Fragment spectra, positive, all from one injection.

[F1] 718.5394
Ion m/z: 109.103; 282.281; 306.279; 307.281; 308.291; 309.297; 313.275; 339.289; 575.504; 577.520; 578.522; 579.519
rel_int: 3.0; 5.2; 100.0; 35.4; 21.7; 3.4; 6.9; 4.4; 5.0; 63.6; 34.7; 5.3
ion: -; C18H36NO+; C20H36NO+; -; -; -; C19H37O3+; C21H39O3+; C37H67O4+ loss of C2H10NO4P; C37H69O4+ loss of C2H8NO4P; -; -
Annotation: Lipid: PE 34:1 (C39H76NO8P, [M+H]+). It comes off at 9.3 min.

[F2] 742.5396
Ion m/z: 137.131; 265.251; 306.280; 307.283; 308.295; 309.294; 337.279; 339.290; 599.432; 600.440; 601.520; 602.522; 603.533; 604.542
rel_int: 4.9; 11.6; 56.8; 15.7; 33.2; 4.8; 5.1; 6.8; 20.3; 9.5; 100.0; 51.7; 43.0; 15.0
ion: -; -; C20H36NO+; -; C20H38NO+; -; -; C21H39O3+; C33H62NO6P+•; C33H63NO6P+ loss of C8H14O2; C39H69O4+ loss of C2H8NO4P; -; -; C39H72O4+•
Annotation: Fragments are those of a phosphatidylethanolamine. Mass fits PE 36:3, C41H76NO8P, as [M+H]+. It comes off at 9.7 min.

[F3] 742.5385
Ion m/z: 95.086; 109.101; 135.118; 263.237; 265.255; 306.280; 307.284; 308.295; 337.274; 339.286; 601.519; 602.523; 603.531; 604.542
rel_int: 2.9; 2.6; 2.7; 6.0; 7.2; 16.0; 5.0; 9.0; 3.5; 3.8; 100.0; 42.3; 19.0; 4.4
ion: -; -; -; C18H31O+; C18H33O+; C20H36NO+; -; C20H38NO+; -; -; C39H69O4+ loss of C2H8NO4P; -; -; -
Annotation: PE 36:3, C41H76NO8P, [M+H]+; phosphatidylethanolamine by its class-specific fragments. It comes off at 9.7 min.

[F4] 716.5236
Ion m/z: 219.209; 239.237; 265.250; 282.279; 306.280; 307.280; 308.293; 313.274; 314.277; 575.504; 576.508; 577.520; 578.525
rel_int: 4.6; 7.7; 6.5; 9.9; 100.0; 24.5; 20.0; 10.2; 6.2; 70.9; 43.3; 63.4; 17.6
ion: -; C16H31O+; -; C18H36NO+; C20H36NO+; -; -; C19H37O3+; -; C37H67O4+ loss of C2H8NO4P; -; C37H69O4+ loss of C2H6NO4P; -
Annotation: PE 34:2, C39H74NO8P, [M+H]+; phosphatidylethanolamine by its class-specific fragments. It comes off at 9.5 min.

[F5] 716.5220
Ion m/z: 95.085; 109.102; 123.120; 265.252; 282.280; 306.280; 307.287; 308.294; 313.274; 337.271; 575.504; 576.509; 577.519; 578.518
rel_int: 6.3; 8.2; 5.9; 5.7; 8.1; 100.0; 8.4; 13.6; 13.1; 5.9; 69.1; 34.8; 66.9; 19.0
ion: C7H11+; C8H13+; -; -; C18H36NO+; C20H36NO+; -; C20H38NO+; C19H37O3+; -; C37H67O4+ loss of C2H8NO4P; -; C37H69O4+ loss of C2H6NO4P; C36H68NO4+ loss of C3H7O4P
Annotation: Lipid: PE 34:2 (C39H74NO8P, [M+H]+). It comes off at 9.6 min.

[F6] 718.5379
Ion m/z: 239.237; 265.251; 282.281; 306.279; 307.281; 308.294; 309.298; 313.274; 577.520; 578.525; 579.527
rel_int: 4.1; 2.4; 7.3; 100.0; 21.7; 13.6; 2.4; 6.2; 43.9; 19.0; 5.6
ion: C16H31O+; -; C18H36NO+; C20H36NO+; -; C20H38NO+; -; C19H37O3+; C37H69O4+ loss of C2H8NO4P; -; -
Annotation: Fragments are those of a phosphatidylethanolamine. Mass fits PE 34:1, C39H76NO8P, as [M+H]+. It comes off at 9.0 min.

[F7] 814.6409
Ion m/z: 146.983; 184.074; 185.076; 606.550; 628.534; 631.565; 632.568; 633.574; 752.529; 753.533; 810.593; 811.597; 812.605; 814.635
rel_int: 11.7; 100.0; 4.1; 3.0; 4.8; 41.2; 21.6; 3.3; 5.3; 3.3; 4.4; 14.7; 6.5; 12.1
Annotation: Unassigned. It comes off at 9.3 min.

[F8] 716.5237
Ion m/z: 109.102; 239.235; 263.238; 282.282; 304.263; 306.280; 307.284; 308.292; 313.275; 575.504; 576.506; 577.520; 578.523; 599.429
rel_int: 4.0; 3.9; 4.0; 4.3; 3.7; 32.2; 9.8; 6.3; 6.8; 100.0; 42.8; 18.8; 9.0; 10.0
ion: C8H13+; -; C18H31O+; C18H36NO+; -; C20H36NO+; -; -; C19H37O3+; C37H67O4+ loss of C2H8NO4P; -; C37H69O4+ loss of C2H6NO4P; -; -
Annotation: PE 34:2, C39H74NO8P, [M+H]+; phosphatidylethanolamine by its class-specific fragments. It comes off at 9.6 min.

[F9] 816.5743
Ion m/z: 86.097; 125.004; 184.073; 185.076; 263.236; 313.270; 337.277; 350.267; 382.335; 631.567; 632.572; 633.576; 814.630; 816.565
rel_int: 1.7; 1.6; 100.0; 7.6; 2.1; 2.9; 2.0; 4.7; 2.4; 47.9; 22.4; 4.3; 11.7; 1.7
ion: -; -; -; -; -; -; -; -; -; C41H75O4+ loss of C3H8NO6P; -; -; -; -
Annotation: phosphatidylserine; PS 38:2; C44H82NO10P; [M+H]+. It comes off at 9.9 min.

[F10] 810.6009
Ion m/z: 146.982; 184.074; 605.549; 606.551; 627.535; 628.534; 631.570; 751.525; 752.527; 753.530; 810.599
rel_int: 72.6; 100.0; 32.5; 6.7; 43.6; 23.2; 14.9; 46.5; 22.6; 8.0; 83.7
ion: C2H5NaO4P+; -; -; -; -; -; -; C41H77NaO8P+ loss of C3H9N; -; -; precursor
Annotation: The ion is C44H86NNaO8P+. Likely class: Glycerophospholipids. It comes off at 9.1 min.

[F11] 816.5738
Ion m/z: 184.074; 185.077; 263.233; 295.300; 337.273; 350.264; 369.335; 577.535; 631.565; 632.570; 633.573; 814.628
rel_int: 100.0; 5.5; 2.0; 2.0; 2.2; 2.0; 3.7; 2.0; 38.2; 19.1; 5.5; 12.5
ion: -; -; -; -; -; -; -; -; C41H75O4+ loss of C3H8NO6P; -; -; -
Annotation: Level 3: PS 38:2 | C44H82NO10P | [M+H]+. It comes off at 9.1 min.

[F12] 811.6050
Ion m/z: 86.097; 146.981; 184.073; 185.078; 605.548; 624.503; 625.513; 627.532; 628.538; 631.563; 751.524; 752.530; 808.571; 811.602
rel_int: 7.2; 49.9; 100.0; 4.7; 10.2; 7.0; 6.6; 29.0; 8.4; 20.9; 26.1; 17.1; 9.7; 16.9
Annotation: Unassigned. It comes off at 9.5 min.

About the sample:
Source given for the study: food metagenome
MS platform: maXis
Extract: ethanol-water (19:1)
Setting: solid material, frozen
Method: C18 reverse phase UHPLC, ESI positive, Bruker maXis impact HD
Material: Oats_raw
Food category: food_source_plant
Study: GFOP - Food - Beverage - Data set 1
Repository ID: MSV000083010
